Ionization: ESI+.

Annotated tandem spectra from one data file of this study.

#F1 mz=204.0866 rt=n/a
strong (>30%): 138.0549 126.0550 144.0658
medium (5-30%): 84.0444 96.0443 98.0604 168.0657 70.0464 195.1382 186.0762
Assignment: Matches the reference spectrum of N-acetylglucosamine. Formula C8H15NO6, ion [M+H-H2O]+, structure OC1C(O)C(CO)OC(O)C1NC(C)=O. The isomer N-Acetyl-D-Mannosamine (CC(=O)NC(C=O)C(O)C(O)C(O)CO) fits about as well. Compound class: Organooxygen compounds.
Assigned peaks: 84.0444 C4H6NO+ (C4H8O4 lost); 96.0443 C5H6NO+ (C3H8O4 lost); 98.0604 C5H8NO+ (C3H6O4 lost); 126.0550 C6H8NO2+ (C2H6O3 lost); 138.0549 C7H8NO2+ (CH6O3 lost); 144.0658 C6H10NO3+ (C2H4O2 lost); 168.0657 C8H10NO3+ (2 H2O lost); 186.0762 C8H12NO4+ (H2O lost)

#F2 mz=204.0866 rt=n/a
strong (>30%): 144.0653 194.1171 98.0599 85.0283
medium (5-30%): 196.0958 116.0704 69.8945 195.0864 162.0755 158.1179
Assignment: Composition C8H14NO5+; not identified further.
Assigned peaks: 85.0283 C4H5O2+ (C4H9NO3 lost); 98.0599 C5H8NO+ (C3H6O4 lost); 116.0704 C5H10NO2+ (C3H4O3 lost); 144.0653 C6H10NO3+ (C2H4O2 lost); 162.0755 C6H12NO4+ (C2H2O lost)
Possible structures for C8H13NO5 [M+H]+ (probability): 0.13 N2-Acetyl-aminoadipate, CC(=O)NC(CCCC(=O)O)C(=O)O; 0.87 none of these

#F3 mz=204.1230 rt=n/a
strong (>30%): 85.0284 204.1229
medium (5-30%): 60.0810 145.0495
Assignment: Composition C9H18NO4+; not identified further.
Assigned peaks: 60.0810 C3H10N+ (C6H8O4 lost); 85.0284 C4H5O2+ (C5H13NO2 lost); 145.0495 C6H9O4+ (C3H9N lost); 204.1229 C9H18NO4+ precursor
